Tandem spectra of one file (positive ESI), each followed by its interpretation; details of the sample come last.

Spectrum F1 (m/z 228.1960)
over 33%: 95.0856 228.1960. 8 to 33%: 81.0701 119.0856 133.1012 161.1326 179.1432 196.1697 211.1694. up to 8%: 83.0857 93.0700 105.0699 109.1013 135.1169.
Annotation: Composition C13H26NO2+; not identified further. Confidence 1.00. RT = 8.6 min.
Annotated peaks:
m/z 228.1960 C13H26NO2+ precursor
m/z 211.1694 C13H23O2+ loss of NH3
m/z 196.1697 C12H22NO+ loss of CH4O
m/z 179.1432 C12H19O+ loss of CH7NO
m/z 161.1326 C12H17+ loss of CH9NO2
m/z 135.1169 C10H15+ loss of C3H11NO2
m/z 133.1012 C10H13+ loss of C3H13NO2
m/z 119.0856 C9H11+ loss of C4H15NO2
m/z 109.1013 C8H13+ loss of C5H13NO2
m/z 105.0699 C8H9+ loss of C5H17NO2
m/z 95.0856 C7H11+ loss of C6H15NO2
m/z 93.0700 C7H9+ loss of C6H17NO2
m/z 83.0857 C6H11+ loss of C7H15NO2
m/z 81.0701 C6H9+ loss of C7H17NO2

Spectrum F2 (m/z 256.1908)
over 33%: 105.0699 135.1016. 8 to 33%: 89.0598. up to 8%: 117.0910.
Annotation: C14H26NO3+; most likely C14H22O3 as [M+NH4]+. No structure assigned. Confidence 0.93. RT = 9.2 min.
Annotated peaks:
m/z 135.1016 C6H15O3+ loss of C8H11N
m/z 117.0910 C6H13O2+ loss of C8H13NO
m/z 105.0699 C8H9+ loss of C6H17NO3
Ranked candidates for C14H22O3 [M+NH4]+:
CCOCCOCCOC(C)c1ccccc1 (in silico) 0.15
something else 0.85

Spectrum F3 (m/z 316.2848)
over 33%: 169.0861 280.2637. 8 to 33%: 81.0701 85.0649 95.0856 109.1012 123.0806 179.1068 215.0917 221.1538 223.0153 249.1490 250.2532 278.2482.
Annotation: C18H38NO3+; most likely C18H37NO3 as [M+H]+. No structure assigned. Confidence 0.95. RT = 8.8 min.
Annotated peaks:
m/z 280.2637 C18H34NO+ loss of 2 H2O
m/z 250.2532 C17H32N+ loss of CH6O3
m/z 123.0806 C8H11O+ loss of C10H27NO2
m/z 109.1012 C8H13+
m/z 95.0856 C7H11+
m/z 85.0649 C5H9O+
m/z 81.0701 C6H9+

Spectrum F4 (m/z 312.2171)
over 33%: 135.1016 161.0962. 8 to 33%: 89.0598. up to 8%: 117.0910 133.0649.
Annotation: Composition C17H30NO4+; not identified further. Confidence 0.97. RT = 8.8 min.
Annotated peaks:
m/z 161.0962 C11H13O+ loss of C6H17NO3
m/z 135.1016 C6H15O3+ loss of C11H15NO
m/z 133.0649 C9H9O+ loss of C8H21NO3

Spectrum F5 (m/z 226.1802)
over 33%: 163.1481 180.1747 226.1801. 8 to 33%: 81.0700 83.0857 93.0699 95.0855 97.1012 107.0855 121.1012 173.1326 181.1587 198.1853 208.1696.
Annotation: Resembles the [M+H-H2O]+ spectrum of Brassylic acid (O=C(O)CCCCCCCCCCCC(=O)O, m/z 227.1642); the precursor differs by +HN -O. That gives C13H24NO2+. Probably O replaced by NH (such as acid to amide); the site is not known. The link is tentative. RT = 9.2 min.
Annotated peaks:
m/z 226.1801 C13H24NO2+ precursor
m/z 208.1696 C13H22NO+ loss of H2O
m/z 181.1587 C12H21O+ loss of CH3NO
m/z 180.1747 C12H22N+ loss of CH2O2
m/z 173.1326 C13H17+ loss of 2 H2O + NH3
m/z 163.1481 C12H19+ loss of CH5NO2
m/z 121.1012 C9H13+ loss of C4H11NO2
m/z 107.0855 C8H11+ loss of C5H13NO2
m/z 97.1012 C7H13+ loss of C6H11NO2
m/z 95.0855 C7H11+ loss of C6H13NO2
m/z 93.0699 C7H9+ loss of C6H15NO2
m/z 83.0857 C6H11+ loss of C7H13NO2
m/z 81.0700 C6H9+ loss of C7H15NO2

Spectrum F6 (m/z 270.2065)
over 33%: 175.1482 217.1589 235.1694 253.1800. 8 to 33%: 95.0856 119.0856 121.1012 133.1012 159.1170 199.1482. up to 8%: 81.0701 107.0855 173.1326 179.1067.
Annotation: C15H28NO3+; most likely C15H24O3 as [M+NH4]+. No structure assigned. Confidence 1.00. RT = 8.8 min.
Annotated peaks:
m/z 253.1800 C15H25O3+ loss of NH3
m/z 235.1694 C15H23O2+ loss of H2O + NH3
m/z 217.1589 C15H21O+ loss of 2 H2O + NH3
m/z 199.1482 C15H19+ loss of H9NO3
m/z 175.1482 C13H19+ loss of C2H9NO3
m/z 173.1326 C13H17+ loss of C2H11NO3
m/z 159.1170 C12H15+ loss of C3H13NO3
m/z 133.1012 C10H13+ loss of C5H15NO3
m/z 121.1012 C9H13+ loss of C6H15NO3
m/z 119.0856 C9H11+ loss of C6H17NO3
m/z 107.0855 C8H11+ loss of C7H17NO3
m/z 95.0856 C7H11+ loss of C8H17NO3
m/z 81.0701 C6H9+ loss of C9H19NO3

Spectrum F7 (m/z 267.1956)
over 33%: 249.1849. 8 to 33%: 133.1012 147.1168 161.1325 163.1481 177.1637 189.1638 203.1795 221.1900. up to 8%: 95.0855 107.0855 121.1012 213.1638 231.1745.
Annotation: Level 3: related to the [M+H-H2O]+ ion of 12,15-dihydroxy-7-methyl-8-oxabicyclo[11.3.0]hexadeca-2,10-dien-9-one, CC1CCCC=CC2CC(O)CC2C(O)C=CC(=O)O1, with +H4 (+4.0313 Da). Ion formula C16H27O3+. Probably four more hydrogens; the site is not known. The scaffold is a hypothesis. RT = 9.1 min.
Annotated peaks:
m/z 249.1849 C16H25O2+ loss of H2O
m/z 231.1745 C16H23O+ loss of 2 H2O
m/z 221.1900 C15H25O+ loss of CH2O2
m/z 213.1638 C16H21+ loss of 3 H2O
m/z 203.1795 C15H23+ loss of CH2O2 + H2O
m/z 189.1638 C14H21+ loss of C2H6O3
m/z 177.1637 C13H21+ loss of C3H6O3
m/z 163.1481 C12H19+ loss of C4H8O3
m/z 161.1325 C12H17+ loss of C4H10O3
m/z 147.1168 C11H15+ loss of C5H12O3
m/z 133.1012 C10H13+ loss of C6H14O3
m/z 121.1012 C9H13+ loss of C7H14O3
m/z 107.0855 C8H11+ loss of C8H16O3
m/z 95.0855 C7H11+ loss of C9H16O3

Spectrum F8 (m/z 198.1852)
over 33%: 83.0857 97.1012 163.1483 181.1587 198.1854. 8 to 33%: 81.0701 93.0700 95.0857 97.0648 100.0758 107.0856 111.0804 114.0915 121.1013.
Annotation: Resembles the [M+H-H2O]+ spectrum of 3-hydroxylauric acid (CCCCCCCCCC(O)CC(=O)O, m/z 199.1693); the precursor differs by +HN -O. That gives C12H24NO+. Probably O replaced by NH (such as acid to amide); the site is not known. RT = 9.2 min.
Annotated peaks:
m/z 198.1854 C12H24NO+ precursor
m/z 181.1587 C12H21O+ loss of NH3
m/z 163.1483 C12H19+ loss of H2O + NH3
m/z 121.1013 C9H13+ loss of C3H11NO
m/z 114.0915 C6H12NO+ loss of C6H12
m/z 111.0804 C7H11O+ loss of C5H13N
m/z 107.0856 C8H11+ loss of C4H13NO
m/z 100.0758 C5H10NO+ loss of C7H14
m/z 97.1012 C7H13+ loss of C5H11NO
m/z 97.0648 C6H9O+ loss of C6H15N
m/z 95.0857 C7H11+ loss of C5H13NO
m/z 93.0700 C7H9+ loss of C5H15NO
m/z 83.0857 C6H11+ loss of C6H13NO
m/z 81.0701 C6H9+ loss of C6H15NO

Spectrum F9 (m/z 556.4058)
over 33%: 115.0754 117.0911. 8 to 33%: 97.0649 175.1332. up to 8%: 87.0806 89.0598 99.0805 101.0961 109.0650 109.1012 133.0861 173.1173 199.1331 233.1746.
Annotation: C27H58NO10+; most likely C27H54O10 as [M+NH4]+. No structure assigned. Confidence 0.95. RT = 8.9 min.
Annotated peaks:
m/z 233.1746 C12H25O4+
m/z 199.1331 C11H19O3+
m/z 175.1332 C9H19O3+
m/z 173.1173 C9H17O3+
m/z 117.0911 C6H13O2+
m/z 115.0754 C6H11O2+
m/z 97.0649 C6H9O+

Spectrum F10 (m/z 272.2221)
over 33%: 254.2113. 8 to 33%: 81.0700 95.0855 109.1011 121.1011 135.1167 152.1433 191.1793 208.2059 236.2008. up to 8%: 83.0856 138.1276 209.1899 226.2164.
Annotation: C15H30NO3+; most likely C15H29NO3 as [M+H]+. No structure assigned. Confidence 0.98. RT = 8.9 min.
Annotated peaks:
m/z 254.2113 C15H28NO2+ loss of H2O
m/z 236.2008 C15H26NO+ loss of 2 H2O
m/z 226.2164 C14H28NO+ loss of CH2O2
m/z 209.1899 C14H25O+ loss of CH5NO2
m/z 208.2059 C14H26N+ loss of CH2O2 + H2O
m/z 191.1793 C14H23+ loss of CH7NO3
m/z 152.1433 C10H18N+ loss of C5H12O3
m/z 138.1276 C9H16N+ loss of C6H14O3
m/z 135.1167 C10H15+ loss of C5H15NO3
m/z 121.1011 C9H13+ loss of C6H17NO3
m/z 109.1011 C8H13+ loss of C7H17NO3
m/z 95.0855 C7H11+ loss of C8H19NO3
m/z 83.0856 C6H11+ loss of C9H19NO3
m/z 81.0700 C6H9+ loss of C9H21NO3
Ranked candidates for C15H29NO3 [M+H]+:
15-amino-15-oxopentadecanoic acid, NC(=O)CCCCCCCCCCCCCC(=O)O (in silico) 0.16
something else 0.84

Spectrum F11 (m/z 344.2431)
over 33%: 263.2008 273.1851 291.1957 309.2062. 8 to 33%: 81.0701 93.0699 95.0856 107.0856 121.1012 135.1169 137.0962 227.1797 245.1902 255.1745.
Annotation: C18H34NO5+; most likely C18H30O5 as [M+NH4]+. No structure assigned. Confidence 0.98. RT = 9.1 min.
Annotated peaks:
m/z 309.2062 C18H29O4+ loss of H2O + NH3
m/z 291.1957 C18H27O3+ loss of 2 H2O + NH3
m/z 273.1851 C18H25O2+ loss of H9NO3
m/z 263.2008 C17H27O2+ loss of CH7NO3
m/z 255.1745 C18H23O+ loss of H11NO4
m/z 245.1902 C17H25O+ loss of CH9NO4
m/z 227.1797 C17H23+ loss of CH11NO5
m/z 137.0962 C9H13O+
m/z 135.1169 C10H15+
m/z 121.1012 C9H13+
m/z 107.0856 C8H11+
m/z 95.0856 C7H11+
m/z 93.0699 C7H9+
m/z 81.0701 C6H9+

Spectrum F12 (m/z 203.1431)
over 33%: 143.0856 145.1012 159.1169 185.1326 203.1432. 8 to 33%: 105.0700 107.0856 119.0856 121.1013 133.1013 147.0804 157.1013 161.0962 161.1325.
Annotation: Composition C14H19O+; not identified further. Confidence 1.00. RT = 9.0 min.
Annotated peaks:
m/z 203.1432 C14H19O+ precursor
m/z 185.1326 C14H17+ loss of H2O
m/z 161.1325 C12H17+ loss of C2H2O
m/z 161.0962 C11H13O+ loss of C3H6
m/z 159.1169 C12H15+ loss of C2H4O
m/z 157.1013 C12H13+ loss of C2H6O
m/z 147.0804 C10H11O+ loss of C4H8
m/z 145.1012 C11H13+ loss of C3H6O
m/z 143.0856 C11H11+ loss of C3H8O
m/z 133.1013 C10H13+ loss of C4H6O
m/z 121.1013 C9H13+ loss of C5H6O
m/z 119.0856 C9H11+ loss of C5H8O
m/z 107.0856 C8H11+ loss of C6H8O
m/z 105.0700 C8H9+ loss of C6H10O

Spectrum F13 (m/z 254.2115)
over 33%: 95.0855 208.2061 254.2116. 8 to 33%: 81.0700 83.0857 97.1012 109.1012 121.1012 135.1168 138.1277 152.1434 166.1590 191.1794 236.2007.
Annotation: Composition C15H28NO2+; not identified further. Confidence 0.99. May be an in-source fragment of F10. RT = 8.9 min.
Annotated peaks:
m/z 254.2116 C15H28NO2+ precursor
m/z 236.2007 C15H26NO+ loss of H2O
m/z 208.2061 C14H26N+ loss of CH2O2
m/z 191.1794 C14H23+ loss of CH5NO2
m/z 166.1590 C11H20N+ loss of C4H8O2
m/z 152.1434 C10H18N+ loss of C5H10O2
m/z 138.1277 C9H16N+ loss of C6H12O2
m/z 135.1168 C10H15+ loss of C5H13NO2
m/z 121.1012 C9H13+ loss of C6H15NO2
m/z 109.1012 C8H13+ loss of C7H15NO2
m/z 97.1012 C7H13+ loss of C8H15NO2
m/z 95.0855 C7H11+ loss of C8H17NO2
m/z 83.0857 C6H11+ loss of C9H17NO2
m/z 81.0700 C6H9+ loss of C9H19NO2

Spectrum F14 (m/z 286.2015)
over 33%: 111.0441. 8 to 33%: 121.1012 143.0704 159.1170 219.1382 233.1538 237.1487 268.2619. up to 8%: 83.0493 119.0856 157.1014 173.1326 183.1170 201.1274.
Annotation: C15H28NO4+; most likely C15H24O4 as [M+NH4]+. No structure assigned. Confidence 0.99. RT = 8.8 min.
Annotated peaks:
m/z 237.1487 C14H21O3+ loss of CH7NO
m/z 233.1538 C15H21O2+ loss of 2 H2O + NH3
m/z 219.1382 C14H19O2+ loss of CH9NO2
m/z 201.1274 C14H17O+ loss of CH11NO3
m/z 183.1170 C14H15+ loss of CH13NO4
m/z 173.1326 C13H17+ loss of C2H11NO4
m/z 159.1170 C12H15+ loss of C3H13NO4
m/z 157.1014 C12H13+ loss of C3H15NO4
m/z 143.0704 C7H11O3+ loss of C8H17NO
m/z 121.1012 C9H13+ loss of C6H15NO4
m/z 119.0856 C9H11+ loss of C6H17NO4
m/z 111.0441 C6H7O2+ loss of C9H21NO2
m/z 83.0493 C5H7O+

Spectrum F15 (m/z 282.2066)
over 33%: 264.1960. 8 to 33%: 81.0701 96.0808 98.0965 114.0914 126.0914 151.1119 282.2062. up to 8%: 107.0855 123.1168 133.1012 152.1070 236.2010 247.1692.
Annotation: Composition C16H28NO3+; not identified further. Confidence 1.00. RT = 8.7 min.
Annotated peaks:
m/z 282.2062 C16H28NO3+ precursor
m/z 264.1960 C16H26NO2+ loss of H2O
m/z 236.2010 C15H26NO+ loss of CH2O2
m/z 151.1119 C10H15O+ loss of C6H13NO2
m/z 133.1012 C10H13+ loss of C6H15NO3
m/z 126.0914 C7H12NO+ loss of C9H16O2
m/z 114.0914 C6H12NO+ loss of C10H16O2
m/z 98.0965 C6H12N+ loss of C10H16O3
m/z 96.0808 C6H10N+ loss of C10H18O3
m/z 81.0701 C6H9+

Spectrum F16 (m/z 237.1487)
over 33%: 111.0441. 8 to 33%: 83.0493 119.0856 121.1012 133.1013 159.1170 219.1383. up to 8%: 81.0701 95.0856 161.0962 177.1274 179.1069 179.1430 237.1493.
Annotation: Level 3: related to the [M+H]+ ion of 7-methylidene-10-oxo-4-propan-2-ylundec-5-enoic acid, C=C(C=CC(CCC(=O)O)C(C)C)CCC(C)=O, with -CH4 (-16.0313 Da). So [M+H]+ of C14H20O3. The formula is firmer than the structure. May be an in-source fragment of F14. RT = 8.8 min.
Annotated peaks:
m/z 237.1493 C14H21O3+ precursor
m/z 219.1383 C14H19O2+ loss of H2O
m/z 179.1069 C11H15O2+ loss of C3H6O
m/z 177.1274 C12H17O+ loss of C2H4O2
m/z 161.0962 C11H13O+ loss of C3H8O2
m/z 159.1170 C12H15+ loss of C2H6O3
m/z 133.1013 C10H13+ loss of C4H8O3
m/z 121.1012 C9H13+ loss of C5H8O3
m/z 119.0856 C9H11+ loss of C5H10O3
m/z 111.0441 C6H7O2+ loss of C8H14O
m/z 95.0856 C7H11+ loss of C7H10O3
m/z 81.0701 C6H9+ loss of C8H12O3

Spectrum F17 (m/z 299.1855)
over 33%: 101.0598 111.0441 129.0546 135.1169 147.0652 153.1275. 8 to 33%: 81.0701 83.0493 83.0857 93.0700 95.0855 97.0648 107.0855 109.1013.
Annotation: Composition C16H27O5+; not identified further. Confidence 1.00. RT = 8.6 min.
Annotated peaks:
m/z 153.1275 C10H17O+ loss of C6H10O4
m/z 147.0652 C6H11O4+ loss of C10H16O
m/z 135.1169 C10H15+ loss of C6H12O5
m/z 129.0546 C6H9O3+ loss of C10H18O2
m/z 111.0441 C6H7O2+ loss of C10H20O3
m/z 109.1013 C8H13+ loss of C8H14O5
m/z 107.0855 C8H11+ loss of C8H16O5
m/z 101.0598 C5H9O2+ loss of C11H18O3
m/z 97.0648 C6H9O+
m/z 95.0855 C7H11+
m/z 93.0700 C7H9+
m/z 83.0857 C6H11+
m/z 83.0493 C5H7O+
m/z 81.0701 C6H9+

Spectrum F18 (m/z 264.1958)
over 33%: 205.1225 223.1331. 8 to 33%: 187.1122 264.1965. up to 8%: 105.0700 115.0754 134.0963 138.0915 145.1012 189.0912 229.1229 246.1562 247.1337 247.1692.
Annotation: Composition C16H26NO2+; not identified further. Confidence 0.96. RT = 9.0 min.
Annotated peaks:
m/z 264.1965 C16H26NO2+ precursor
m/z 205.1225 C13H17O2+ loss of C3H9N
m/z 187.1122 C13H15O+ loss of C3H11NO
m/z 145.1012 C11H13+ loss of C5H13NO2
m/z 138.0915 C8H12NO+ loss of C8H14O
m/z 115.0754 C6H11O2+ loss of C10H15N
m/z 105.0700 C8H9+ loss of C8H17NO2

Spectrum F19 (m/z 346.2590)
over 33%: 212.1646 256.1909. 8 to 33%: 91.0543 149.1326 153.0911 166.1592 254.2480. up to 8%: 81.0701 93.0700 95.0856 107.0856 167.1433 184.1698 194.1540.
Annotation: Tentative composition C18H36NO5+. Confidence 0.72. RT = 8.8 min.
Annotated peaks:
m/z 256.1909 C14H26NO3+ loss of C4H10O2
m/z 254.2480 C16H32NO+ loss of C2H4O4
m/z 212.1646 C12H22NO2+ loss of C6H14O3
m/z 184.1698 C11H22NO+ loss of C7H14O4
m/z 167.1433 C11H19O+ loss of C7H17NO4
m/z 166.1592 C11H20N+ loss of C7H16O5
m/z 153.0911 C9H13O2+ loss of C9H23NO3
m/z 149.1326 C11H17+ loss of C7H19NO5
m/z 107.0856 C8H11+
m/z 95.0856 C7H11+
m/z 93.0700 C7H9+
m/z 91.0543 C7H7+
m/z 81.0701 C6H9+

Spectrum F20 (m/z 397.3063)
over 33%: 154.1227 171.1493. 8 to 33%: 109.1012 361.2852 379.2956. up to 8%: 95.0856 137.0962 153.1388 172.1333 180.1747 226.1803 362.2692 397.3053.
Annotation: C22H41N2O4+; most likely C22H40N2O4 as [M+H]+. No structure assigned. Confidence 0.85. RT = 8.7 min.
Annotated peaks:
m/z 397.3053 C22H41N2O4+ precursor
m/z 379.2956 C22H39N2O3+ loss of H2O
m/z 362.2692 C22H36NO3+ loss of H2O + NH3
m/z 361.2852 C22H37N2O2+ loss of 2 H2O
m/z 226.1803 C13H24NO2+ loss of C9H17NO2
m/z 171.1493 C9H19N2O+
m/z 154.1227 C9H16NO+
m/z 153.1388 C9H17N2+
m/z 109.1012 C8H13+
Ranked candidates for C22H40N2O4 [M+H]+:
NC(=O)CC1(CNC(=O)CCCCCCCCCCCC(=O)O)CCCCC1 (in silico) 0.11
something else 0.89

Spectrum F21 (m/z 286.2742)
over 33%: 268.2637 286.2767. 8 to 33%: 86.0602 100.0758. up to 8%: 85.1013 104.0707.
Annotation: C17H36NO2+; most likely C17H35NO2 as [M+H]+. No structure assigned. Confidence 0.89. RT = 9.0 min.
Annotated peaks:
m/z 286.2767 C17H36NO2+ precursor
m/z 268.2637 C17H34NO+ loss of H2O
m/z 100.0758 C5H10NO+ loss of C12H26O
m/z 86.0602 C4H8NO+

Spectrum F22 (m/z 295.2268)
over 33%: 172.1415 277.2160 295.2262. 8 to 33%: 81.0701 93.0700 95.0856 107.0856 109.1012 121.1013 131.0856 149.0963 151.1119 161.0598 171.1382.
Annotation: Composition C18H31O3+; not identified further. Confidence 1.00. RT = 9.2 min.
Annotated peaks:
m/z 295.2262 C18H31O3+ precursor
m/z 277.2160 C18H29O2+ loss of H2O
m/z 171.1382 C10H19O2+ loss of C8H12O
m/z 151.1119 C10H15O+ loss of C8H16O2
m/z 149.0963 C10H13O+ loss of C8H18O2
m/z 131.0856 C10H11+ loss of C8H20O3
m/z 121.1013 C9H13+ loss of C9H18O3
m/z 109.1012 C8H13+ loss of C10H18O3
m/z 107.0856 C8H11+ loss of C10H20O3
m/z 95.0856 C7H11+
m/z 93.0700 C7H9+
m/z 81.0701 C6H9+

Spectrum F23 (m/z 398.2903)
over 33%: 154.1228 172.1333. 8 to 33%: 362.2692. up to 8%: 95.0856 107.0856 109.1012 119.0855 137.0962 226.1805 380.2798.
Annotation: C22H40NO5+; most likely C22H39NO5 as [M+H]+. No structure assigned. Confidence 0.99. RT = 8.7 min.
Annotated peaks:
m/z 380.2798 C22H38NO4+ loss of H2O
m/z 362.2692 C22H36NO3+ loss of 2 H2O
m/z 172.1333 C9H18NO2+
m/z 154.1228 C9H16NO+
m/z 109.1012 C8H13+
Ranked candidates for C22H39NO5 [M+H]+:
O=C(O)CCCCCCCCCCCC(=O)NCC1(CC(=O)O)CCCCC1 (in silico) 0.10
something else 0.90

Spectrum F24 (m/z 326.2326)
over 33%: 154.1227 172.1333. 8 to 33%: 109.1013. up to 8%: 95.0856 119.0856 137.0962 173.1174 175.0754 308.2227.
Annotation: Composition C18H32NO4+; not identified further. Confidence 1.00. RT = 8.9 min.
Annotated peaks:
m/z 172.1333 C9H18NO2+ loss of C9H14O2
m/z 154.1227 C9H16NO+ loss of C9H16O3
m/z 109.1013 C8H13+

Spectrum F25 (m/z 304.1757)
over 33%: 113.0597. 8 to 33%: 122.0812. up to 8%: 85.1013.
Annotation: C14H26NO6+; most likely C14H22O6 as [M+NH4]+. No structure assigned. Likely class: Carboxylic acids and derivatives. Confidence 0.97. RT = 8.8 min.
Annotated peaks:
m/z 113.0597 C6H9O2+ loss of C8H17NO4
Ranked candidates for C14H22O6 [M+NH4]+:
C=C(C)C(=O)OCCOCCOCCOC(=O)C(=C)C 0.42
something else 0.58

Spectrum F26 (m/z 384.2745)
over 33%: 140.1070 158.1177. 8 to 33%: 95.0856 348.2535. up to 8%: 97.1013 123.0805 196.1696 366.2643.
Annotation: C21H38NO5+; most likely C21H37NO5 as [M+H]+. No structure assigned. Confidence 0.98. RT = 9.1 min.
Annotated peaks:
m/z 348.2535 C21H34NO3+ loss of 2 H2O
m/z 158.1177 C8H16NO2+
m/z 140.1070 C8H14NO+
m/z 97.1013 C7H13+
m/z 95.0856 C7H11+
Ranked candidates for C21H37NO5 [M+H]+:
O=C(O)CCCCCCCCCCCC(=O)NCC1CCC(C(=O)O)CC1 (in silico) 0.12
something else 0.88

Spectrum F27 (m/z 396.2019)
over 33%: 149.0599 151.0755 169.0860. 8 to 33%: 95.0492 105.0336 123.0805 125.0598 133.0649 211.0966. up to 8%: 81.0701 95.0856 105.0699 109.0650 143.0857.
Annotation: C20H30NO7+; most likely C20H26O7 as [M+NH4]+. No structure assigned. Confidence 0.99. RT = 8.9 min.
Annotated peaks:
m/z 211.0966 C11H15O4+ loss of C9H15NO3
m/z 169.0860 C9H13O3+
m/z 151.0755 C9H11O2+
m/z 149.0599 C9H9O2+
m/z 143.0857 C11H11+
m/z 133.0649 C9H9O+
m/z 125.0598 C7H9O2+
m/z 123.0805 C8H11O+
m/z 109.0650 C7H9O+
m/z 105.0699 C8H9+
m/z 105.0336 C7H5O+
m/z 95.0856 C7H11+
m/z 95.0492 C6H7O+

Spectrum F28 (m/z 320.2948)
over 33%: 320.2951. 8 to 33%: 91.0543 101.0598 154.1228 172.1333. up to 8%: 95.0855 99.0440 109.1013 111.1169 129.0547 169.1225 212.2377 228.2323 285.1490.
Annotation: Composition C21H38NO+; not identified further. Confidence 0.97. RT = 9.0 min.
Annotated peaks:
m/z 320.2951 C21H38NO+ precursor
m/z 228.2323 C14H30NO+ loss of C7H8
m/z 212.2377 C14H30N+ loss of C7H8O
m/z 154.1228 C9H16NO+ loss of C12H22
m/z 111.1169 C8H15+
m/z 109.1013 C8H13+
m/z 95.0855 C7H11+
m/z 91.0543 C7H7+

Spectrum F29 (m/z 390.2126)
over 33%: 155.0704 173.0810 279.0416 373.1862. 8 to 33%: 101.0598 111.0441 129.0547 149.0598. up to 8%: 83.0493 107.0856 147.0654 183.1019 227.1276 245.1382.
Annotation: C18H32NO8+; most likely C18H28O8 as [M+NH4]+. No structure assigned. Likely class: Carboxylic acids and derivatives. Confidence 0.96. RT = 8.9 min.
Annotated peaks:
m/z 373.1862 C18H29O8+ loss of NH3
m/z 245.1382 C12H21O5+ loss of C6H11NO3
m/z 227.1276 C12H19O4+ loss of C6H13NO4
m/z 183.1019 C10H15O3+
m/z 173.0810 C8H13O4+
m/z 155.0704 C8H11O3+
m/z 149.0598 C9H9O2+
m/z 147.0654 C6H11O4+
m/z 129.0547 C6H9O3+
m/z 111.0441 C6H7O2+
m/z 107.0856 C8H11+
m/z 101.0598 C5H9O2+
m/z 83.0493 C5H7O+
Ranked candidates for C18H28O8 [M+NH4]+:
O=C1CCCCC(=O)OCCOC(=O)CCCCC(=O)OCCCCO1 (in silico) 0.11
something else 0.89

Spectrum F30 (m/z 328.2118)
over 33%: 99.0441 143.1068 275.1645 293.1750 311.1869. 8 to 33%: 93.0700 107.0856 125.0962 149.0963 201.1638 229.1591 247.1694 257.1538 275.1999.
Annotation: C17H30NO5+; most likely C17H26O5 as [M+NH4]+. No structure assigned. Confidence 0.99. RT = 9.2 min.
Annotated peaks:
m/z 293.1750 C17H25O4+ loss of H2O + NH3
m/z 275.1645 C17H23O3+ loss of 2 H2O + NH3
m/z 257.1538 C17H21O2+ loss of H9NO3
m/z 247.1694 C16H23O2+ loss of CH7NO3
m/z 229.1591 C16H21O+ loss of CH9NO4
m/z 201.1638 C15H21+ loss of C2H9NO5
m/z 149.0963 C10H13O+ loss of C7H17NO4
m/z 143.1068 C8H15O2+ loss of C9H15NO3
m/z 125.0962 C8H13O+
m/z 107.0856 C8H11+
m/z 99.0441 C5H7O2+
m/z 93.0700 C7H9+

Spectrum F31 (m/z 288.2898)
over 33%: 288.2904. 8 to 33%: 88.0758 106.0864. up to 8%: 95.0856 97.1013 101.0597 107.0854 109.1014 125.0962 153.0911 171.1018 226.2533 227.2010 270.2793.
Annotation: Composition C17H38NO2+; not identified further. Confidence 1.00. RT = 8.9 min.
Annotated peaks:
m/z 288.2904 C17H38NO2+ precursor
m/z 270.2793 C17H36NO+ loss of H2O
m/z 226.2533 C15H32N+ loss of C2H6O2
m/z 125.0962 C8H13O+ loss of C9H25NO
m/z 109.1014 C8H13+ loss of C9H25NO2
m/z 107.0854 C8H11+ loss of C9H27NO2
m/z 101.0597 C5H9O2+ loss of C12H29N
m/z 97.1013 C7H13+ loss of C10H25NO2
m/z 95.0856 C7H11+ loss of C10H27NO2

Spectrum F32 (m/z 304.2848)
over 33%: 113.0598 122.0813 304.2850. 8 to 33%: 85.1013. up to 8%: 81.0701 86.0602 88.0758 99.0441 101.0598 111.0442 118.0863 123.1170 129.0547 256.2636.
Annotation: Tentative composition C17H38NO3+. Confidence 0.55. RT = 8.8 min.
Annotated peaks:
m/z 304.2850 C17H38NO3+ precursor
m/z 256.2636 C16H34NO+ loss of CH4O2
m/z 122.0813 C4H12NO3+ loss of C13H26
m/z 118.0863 C5H12NO2+ loss of C12H26O
m/z 113.0598 C6H9O2+ loss of C11H29NO
m/z 88.0758 C4H10NO+
m/z 86.0602 C4H8NO+
m/z 85.1013 C6H13+

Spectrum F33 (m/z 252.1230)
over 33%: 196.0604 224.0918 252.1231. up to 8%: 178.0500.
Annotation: Composition C13H18NO4+; not identified further. Likely class: Pyridines and derivatives. Confidence 1.00. RT = 9.1 min.
Annotated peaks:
m/z 252.1231 C13H18NO4+ precursor
m/z 224.0918 C11H14NO4+ loss of C2H4
m/z 196.0604 C9H10NO4+ loss of C4H8

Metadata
Source given for the study: environmental samples
Mass spectrometer: Q Exactive
Study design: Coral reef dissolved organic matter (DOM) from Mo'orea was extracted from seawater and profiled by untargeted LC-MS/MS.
Setting: coral reef, Mo'orea
Method: Q Exactive LC-MS/MS, PPL extract
Material: seawater DOM (PPL extract)
Dataset: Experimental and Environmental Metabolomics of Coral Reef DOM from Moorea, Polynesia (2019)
